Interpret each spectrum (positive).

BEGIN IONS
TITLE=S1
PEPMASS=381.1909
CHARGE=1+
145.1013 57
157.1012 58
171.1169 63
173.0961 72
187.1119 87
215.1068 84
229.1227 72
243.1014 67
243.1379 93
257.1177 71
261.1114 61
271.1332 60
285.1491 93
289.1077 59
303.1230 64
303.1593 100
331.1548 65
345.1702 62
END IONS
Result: The ion is C20H29O7+. Estimated probability 1.00. RT = 433 s.
Fragment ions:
- 345.1702: C20H25O5+ (2 H2O lost)
- 331.1548: C19H23O5+ (CH6O2 lost)
- 303.1593: C18H23O4+ (C2H6O3 lost)
- 303.1230: C17H19O5+ (C3H10O2 lost)
- 285.1491: C18H21O3+ (C2H8O4 lost)
- 271.1332: C17H19O3+ (C3H10O4 lost)
- 243.1379: C16H19O2+ (C4H10O5 lost)
- 229.1227: C15H17O2+ (C5H12O5 lost)
- 215.1068: C14H15O2+ (C6H14O5 lost)
- 187.1119: C13H15O+ (C7H14O6 lost)
- 173.0961: C12H13O+
- 171.1169: C13H15+
- 157.1012: C12H13+

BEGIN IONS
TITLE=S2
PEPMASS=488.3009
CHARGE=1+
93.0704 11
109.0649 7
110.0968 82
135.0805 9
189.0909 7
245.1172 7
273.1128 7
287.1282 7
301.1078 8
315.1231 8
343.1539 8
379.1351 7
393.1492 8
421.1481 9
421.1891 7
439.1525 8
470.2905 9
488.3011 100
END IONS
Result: Best ion formula, uncertain: C28H42NO6+. Estimated probability 0.88. RT = 437 s.
Fragment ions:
- 488.3011: precursor
- 470.2905: C28H40NO5+ (H2O lost)
- 315.1231: C18H19O5+ (C10H23NO lost)
- 301.1078: C17H17O5+ (C11H25NO lost)
- 287.1282: C17H19O4+
- 273.1128: C16H17O4+
- 245.1172: C15H17O3+
- 189.0909: C12H13O2+
- 135.0805: C9H11O+
- 110.0968: C7H12N+
- 109.0649: C7H9O+
- 93.0704: C7H9+

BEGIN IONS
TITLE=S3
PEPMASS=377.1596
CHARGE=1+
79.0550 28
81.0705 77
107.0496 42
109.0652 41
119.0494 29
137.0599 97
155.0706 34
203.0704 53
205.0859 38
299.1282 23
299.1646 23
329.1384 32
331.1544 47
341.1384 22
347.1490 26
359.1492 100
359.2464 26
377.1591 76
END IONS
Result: The ion is C20H25O7+. May be an in-source fragment. Estimated probability 1.00. RT = 439 s.
Fragment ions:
- 377.1591: precursor
- 359.1492: C20H23O6+ (H2O lost)
- 347.1490: C19H23O6+ (CH2O lost)
- 341.1384: C20H21O5+ (2 H2O lost)
- 331.1544: C19H23O5+ (CH2O2 lost)
- 329.1384: C19H21O5+ (CH4O2 lost)
- 299.1646: C19H23O3+ (CH2O4 lost)
- 299.1282: C18H19O4+ (C2H6O3 lost)
- 205.0859: C12H13O3+ (C8H12O4 lost)
- 203.0704: C12H11O3+ (C8H14O4 lost)
- 155.0706: C8H11O3+
- 137.0599: C8H9O2+
- 119.0494: C8H7O+
- 109.0652: C7H9O+
- 107.0496: C7H7O+
- 81.0705: C6H9+
- 79.0550: C6H7+

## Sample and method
Source given for the study: environmental samples
Acquired on: Q Exactive
Run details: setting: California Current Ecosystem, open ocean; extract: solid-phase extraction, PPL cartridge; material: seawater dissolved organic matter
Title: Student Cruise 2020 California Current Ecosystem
